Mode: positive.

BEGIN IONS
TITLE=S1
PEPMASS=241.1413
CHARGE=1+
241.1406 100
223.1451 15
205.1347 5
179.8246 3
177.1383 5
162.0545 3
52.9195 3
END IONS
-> Not annotated. Retention time: 1.9 min.

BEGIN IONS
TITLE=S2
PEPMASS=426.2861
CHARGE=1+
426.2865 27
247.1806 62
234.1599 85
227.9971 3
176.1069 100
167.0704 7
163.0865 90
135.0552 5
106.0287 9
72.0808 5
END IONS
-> Ion C24H36N5O2+, likely [M+H]+ of C24H35N5O2; structure open. Retention time: 2.2 min.
Structure candidates for C24H35N5O2 [M+H]+, most likely first: 0.11 O=C(Cc1ccccc1)NCCCNCCCCNCCCNC(=O)c1ccccn1 (in silico) | 0.89 other
Peak formulas, by exact mass: 72.0808 C4H10N+ | 106.0287 C6H4NO+ | 135.0552 C7H7N2O+ | 163.0865 C9H11N2O+ | 176.1069 C11H14NO+ | 234.1599 C13H20N3O+ | 247.1806 C15H23N2O+ | 426.2865 C24H36N5O2+ precursor

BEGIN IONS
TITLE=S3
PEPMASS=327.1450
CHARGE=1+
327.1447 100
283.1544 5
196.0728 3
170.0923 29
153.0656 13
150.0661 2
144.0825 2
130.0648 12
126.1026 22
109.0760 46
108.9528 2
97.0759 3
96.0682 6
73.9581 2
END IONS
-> Ion C17H19N4O3+, likely [M+H]+ of C17H18N4O3; structure open. Retention time: 1.5 min.
Structure candidates for C17H18N4O3 [M+H]+, most likely first: 0.21 Cn1cncc1CC(NC(=O)Cc1c[nH]c2ccccc12)C(=O)O (in silico) | 0.79 other
Peak formulas, by exact mass: 97.0759 C5H9N2+ | 109.0760 C6H9N2+ | 126.1026 C6H12N3+ | 130.0648 C9H8N+ | 153.0656 C7H9N2O2+ | 170.0923 C7H12N3O2+ | 283.1544 C16H19N4O+ (loss of CO2) | 327.1447 C17H19N4O3+ precursor

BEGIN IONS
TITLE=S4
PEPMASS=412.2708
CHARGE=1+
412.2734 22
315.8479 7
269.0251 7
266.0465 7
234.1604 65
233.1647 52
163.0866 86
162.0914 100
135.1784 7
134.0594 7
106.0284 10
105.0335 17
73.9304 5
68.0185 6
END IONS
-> Ion C23H34N5O2+, likely [M+H]+ of C23H33N5O2; structure open. Class: Pyridines and derivatives. Retention time: 2.0 min.
Peak formulas, by exact mass: 105.0335 C7H5O+ | 106.0284 C6H4NO+ | 134.0594 C8H8NO+ | 162.0914 C10H12NO+ | 163.0866 C9H11N2O+ | 233.1647 C14H21N2O+ | 234.1604 C13H20N3O+ | 412.2734 C23H34N5O2+ precursor

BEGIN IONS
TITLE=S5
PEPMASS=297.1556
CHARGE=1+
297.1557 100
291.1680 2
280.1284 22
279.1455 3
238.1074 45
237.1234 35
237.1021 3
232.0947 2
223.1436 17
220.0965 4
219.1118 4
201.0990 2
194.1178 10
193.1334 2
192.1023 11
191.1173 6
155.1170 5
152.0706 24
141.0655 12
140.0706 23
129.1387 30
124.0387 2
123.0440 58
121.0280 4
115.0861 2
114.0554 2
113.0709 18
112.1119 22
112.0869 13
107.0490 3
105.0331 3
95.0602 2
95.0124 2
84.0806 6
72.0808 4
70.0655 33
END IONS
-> Ion C13H21N4O4+, likely [M+H]+ of C13H20N4O4; structure open. Class: Carboxylic acids and derivatives. Retention time: 2.3 min.
Peak formulas, by exact mass: 70.0655 C4H8N+ | 72.0808 C4H10N+ | 84.0806 C5H10N+ | 105.0331 C7H5O+ | 107.0490 C7H7O+ | 112.0869 C5H10N3+ | 112.1119 C7H14N+ | 113.0709 C5H9N2O+ | 121.0280 C7H5O2+ | 123.0440 C7H7O2+ | 129.1387 C7H17N2+ | 140.0706 C7H10NO2+ | 141.0655 C6H9N2O2+ | 152.0706 C8H10NO2+ | 155.1170 C8H15N2O+ | 191.1173 C11H15N2O+ | 192.1023 C11H14NO2+ | 194.1178 C11H16NO2+ | 219.1118 C12H15N2O2+ (loss of CH6N2O2) | 220.0965 C12H14NO3+ (loss of CH7N3O) | 223.1436 C12H19N2O2+ (loss of CH2N2O2) | 237.1234 C12H17N2O3+ (loss of CH4N2O) | 238.1074 C12H16NO4+ (loss of CH5N3) | 279.1455 C13H19N4O3+ (loss of H2O) | 280.1284 C13H18N3O4+ (loss of NH3) | 297.1557 C13H21N4O4+ precursor

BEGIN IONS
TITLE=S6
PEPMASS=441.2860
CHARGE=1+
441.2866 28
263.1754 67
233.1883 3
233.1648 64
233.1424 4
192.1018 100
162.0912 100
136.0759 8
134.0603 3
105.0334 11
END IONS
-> Ion C25H37N4O3+, likely [M+H]+ of C25H36N4O3; structure open. Class: Benzene and substituted derivatives. Retention time: 2.2 min.
Structure candidates for C25H36N4O3 [M+H]+, most likely first: 0.11 O=C(Cc1ccc(O)cc1)NCCCNCCCCNCCCNC(=O)c1ccccc1 (in silico) | 0.89 other
Peak formulas, by exact mass: 105.0334 C7H5O+ | 136.0759 C8H10NO+ | 162.0912 C10H12NO+ | 192.1018 C11H14NO2+ | 233.1648 C14H21N2O+ | 263.1754 C15H23N2O2+ | 441.2866 C25H37N4O3+ precursor

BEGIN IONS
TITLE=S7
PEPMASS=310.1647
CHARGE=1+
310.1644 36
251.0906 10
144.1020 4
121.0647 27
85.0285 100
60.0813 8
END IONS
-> Composition C16H24NO5+; not identified further. Class: Fatty Acyls. Retention time: 2.1 min.
Peak formulas, by exact mass: 60.0813 C3H10N+ | 85.0285 C4H5O2+ | 121.0647 C8H9O+ | 144.1020 C7H14NO2+ | 251.0906 C13H15O5+ (loss of C3H9N) | 310.1644 C16H24NO5+ precursor

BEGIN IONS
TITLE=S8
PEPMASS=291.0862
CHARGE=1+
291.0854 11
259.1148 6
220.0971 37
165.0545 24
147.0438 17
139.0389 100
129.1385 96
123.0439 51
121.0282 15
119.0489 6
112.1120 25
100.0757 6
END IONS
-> Ion C15H15O6+, likely [M+H]+ of C15H14O6; structure open. Class: Flavonoids. Retention time: 1.2 min.
Structure candidates for C15H14O6 [M+H]+, most likely first: 0.49 epicatechin, Oc1cc(O)c2c(c1)OC(c1ccc(O)c(O)c1)C(O)C2 | 0.09 2-(2,3-dihydroxyphenyl)-3,4-dihydro-2H-chromene-3,5,7-triol, Oc1cc(O)c2c(c1)OC(c1cccc(O)c1O)C(O)C2 | 0.04 3`,4,4`,5,7-Pentahydroxyflavan, Oc1cc(O)c2c(c1)OC(c1ccc(O)c(O)c1)CC2O | 0.38 other
Peak formulas, by exact mass: 119.0489 C8H7O+ | 121.0282 C7H5O2+ | 123.0439 C7H7O2+ | 139.0389 C7H7O3+ | 147.0438 C9H7O2+ | 165.0545 C9H9O3+ | 291.0854 C15H15O6+ precursor

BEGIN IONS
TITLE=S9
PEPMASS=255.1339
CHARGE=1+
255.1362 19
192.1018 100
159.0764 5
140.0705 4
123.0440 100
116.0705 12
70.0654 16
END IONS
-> Ion C12H19N2O4+, likely [M+H]+ of C12H18N2O4; structure open. Class: Carboxylic acids and derivatives. Retention time: 1.7 min.
Structure candidates for C12H18N2O4 [M+H]+, most likely first: 0.19 CCc1ccc(C(=O)NCCCC(N)C(=O)O)o1 (in silico) | 0.03 Cc1cc(C(=O)NCCCC(N)C(=O)O)oc1C (in silico) | 0.78 other
Peak formulas, by exact mass: 70.0654 C4H8N+ | 116.0705 C5H10NO2+ | 123.0440 C7H7O2+ | 140.0705 C7H10NO2+ | 159.0764 C6H11N2O3+ (loss of C6H8O) | 192.1018 C11H14NO2+ (loss of CH5NO2) | 255.1362 C12H19N2O4+ precursor

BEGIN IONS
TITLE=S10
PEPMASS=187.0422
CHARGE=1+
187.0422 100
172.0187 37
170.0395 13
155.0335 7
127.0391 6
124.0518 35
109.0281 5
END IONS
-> Ion C8H11O3S+, likely [M+H]+ of C8H10O3S; structure open. Class: Phenols. Retention time: 1.5 min.
Peak formulas, by exact mass: 109.0281 C6H5O2+ (loss of C2H6OS) | 124.0518 C7H8O2+• | 127.0391 C6H7O3+ (loss of C2H4S) | 170.0395 C8H10O2S+• | 172.0187 C7H8O3S+• | 187.0422 C8H11O3S+ precursor

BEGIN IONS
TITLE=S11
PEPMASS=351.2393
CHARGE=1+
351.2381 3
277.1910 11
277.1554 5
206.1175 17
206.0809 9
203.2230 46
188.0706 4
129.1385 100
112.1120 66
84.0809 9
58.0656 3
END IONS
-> Ion C18H31N4O3+, likely [M+H]+ of C18H30N4O3; structure open. Class: Benzene and substituted derivatives. Retention time: 2.2 min.
Structure candidates for C18H30N4O3 [M+H]+, most likely first: 0.21 NCCCNCCCCNCCCNC(=O)c1ccccc1C(=O)O (in silico) | 0.79 other
Peak formulas, by exact mass: 84.0809 C5H10N+ | 112.1120 C7H14N+ | 129.1385 C7H17N2+ | 188.0706 C11H10NO2+ | 203.2230 C10H27N4+ | 206.0809 C11H12NO3+ | 206.1175 C12H16NO2+ | 277.1554 C15H21N2O3+ (loss of C3H10N2) | 277.1910 C16H25N2O2+ (loss of C2H6N2O) | 351.2381 C18H31N4O3+ precursor

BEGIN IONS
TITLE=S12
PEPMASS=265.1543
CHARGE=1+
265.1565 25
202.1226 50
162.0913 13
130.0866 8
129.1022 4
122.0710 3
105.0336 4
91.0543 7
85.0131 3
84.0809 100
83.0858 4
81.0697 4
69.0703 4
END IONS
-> Ion C14H21N2O3+, likely [M+H]+ of C14H20N2O3; structure open. Class: Carboxylic acids and derivatives. Retention time: 1.3 min.
Structure candidates for C14H20N2O3 [M+H]+, most likely first: 0.21 2-amino-6-[(2-phenylacetyl)amino]hexanoic acid, NC(CCCCNC(=O)Cc1ccccc1)C(=O)O (in silico) | 0.79 other
Peak formulas, by exact mass: 84.0809 C5H10N+ | 91.0543 C7H7+ | 105.0336 C7H5O+ | 129.1022 C6H13N2O+ | 130.0866 C6H12NO2+ | 162.0913 C10H12NO+ | 202.1226 C13H16NO+ (loss of CH5NO2) | 265.1565 C14H21N2O3+ precursor

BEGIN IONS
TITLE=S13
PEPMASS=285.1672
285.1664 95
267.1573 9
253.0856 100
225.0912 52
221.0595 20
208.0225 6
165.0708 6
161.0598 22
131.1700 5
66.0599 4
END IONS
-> Unassigned. Retention time: 1.8 min.

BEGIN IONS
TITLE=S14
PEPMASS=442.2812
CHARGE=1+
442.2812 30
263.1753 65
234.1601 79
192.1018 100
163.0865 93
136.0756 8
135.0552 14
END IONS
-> Ion C24H36N5O3+, likely [M+H]+ of C24H35N5O3; structure open. Retention time: 2.0 min.
Structure candidates for C24H35N5O3 [M+H]+, most likely first: 0.16 O=C(Cc1ccc(O)cc1)NCCCNCCCCNCCCNC(=O)c1ccncc1 (in silico) | 0.84 other
Peak formulas, by exact mass: 135.0552 C7H7N2O+ | 136.0756 C8H10NO+ | 163.0865 C9H11N2O+ | 192.1018 C11H14NO2+ | 234.1601 C13H20N3O+ | 263.1753 C15H23N2O2+ | 442.2812 C24H36N5O3+ precursor

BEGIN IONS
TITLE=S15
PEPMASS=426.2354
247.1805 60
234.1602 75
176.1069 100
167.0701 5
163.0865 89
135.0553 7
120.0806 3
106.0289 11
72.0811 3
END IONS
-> Unknown. Retention time: 2.2 min.

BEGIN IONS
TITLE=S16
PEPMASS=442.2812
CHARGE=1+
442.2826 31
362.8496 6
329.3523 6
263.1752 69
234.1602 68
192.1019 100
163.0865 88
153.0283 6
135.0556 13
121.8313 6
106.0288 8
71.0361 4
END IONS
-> Ion C24H36N5O3+, likely [M+H]+ of C24H35N5O3; structure open. Retention time: 1.7 min.
Structure candidates for C24H35N5O3 [M+H]+, most likely first: 0.16 O=C(Cc1ccc(O)cc1)NCCCNCCCCNCCCNC(=O)c1ccncc1 (in silico) | 0.84 other
Peak formulas, by exact mass: 106.0288 C6H4NO+ | 135.0556 C7H7N2O+ | 163.0865 C9H11N2O+ | 192.1019 C11H14NO2+ | 234.1602 C13H20N3O+ | 263.1752 C15H23N2O2+ | 442.2826 C24H36N5O3+ precursor

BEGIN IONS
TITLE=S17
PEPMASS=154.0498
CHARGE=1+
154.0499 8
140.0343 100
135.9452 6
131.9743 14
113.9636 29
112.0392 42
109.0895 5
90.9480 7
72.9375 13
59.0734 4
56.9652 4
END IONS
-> Ion C7H8NO3+, likely [M+H]+ of C7H7NO3; structure open. Class: Pyridines and derivatives. Retention time: 1.5 min.
Structure candidates for C7H7NO3 [M+H]+, most likely first: 0.09 methyl 3-hydroxypyridine-2-carboxylate, COC(=O)c1ncccc1O | 0.06 methyl 5-hydroxypyridine-2-carboxylate, COC(=O)c1ccc(O)cn1 | 0.03 methyl 4-methylidene-5-oxo-1H-pyrrole-2-carboxylate, C=C1C=C(C(=O)OC)NC1=O | 0.82 other
Peak formulas, by exact mass: 112.0392 C5H6NO2+ (loss of C2H2O) | 140.0343 C6H6NO3+ (loss of CH2) | 154.0499 C7H8NO3+ precursor

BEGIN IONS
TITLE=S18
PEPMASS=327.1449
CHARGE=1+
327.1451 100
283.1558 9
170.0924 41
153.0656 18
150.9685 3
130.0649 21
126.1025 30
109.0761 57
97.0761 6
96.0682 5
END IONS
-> Ion C17H19N4O3+, likely [M+H]+ of C17H18N4O3; structure open. Class: Carboxylic acids and derivatives. Retention time: 1.1 min.
Structure candidates for C17H18N4O3 [M+H]+, most likely first: 0.21 Cn1cncc1CC(NC(=O)Cc1c[nH]c2ccccc12)C(=O)O (in silico) | 0.79 other
Peak formulas, by exact mass: 97.0761 C5H9N2+ | 109.0761 C6H9N2+ | 126.1025 C6H12N3+ | 130.0649 C9H8N+ | 153.0656 C7H9N2O2+ | 170.0924 C7H12N3O2+ | 283.1558 C16H19N4O+ (loss of CO2) | 327.1451 C17H19N4O3+ precursor

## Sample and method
Source given for the study: environmental samples
Acquired on: Q Exactive
Run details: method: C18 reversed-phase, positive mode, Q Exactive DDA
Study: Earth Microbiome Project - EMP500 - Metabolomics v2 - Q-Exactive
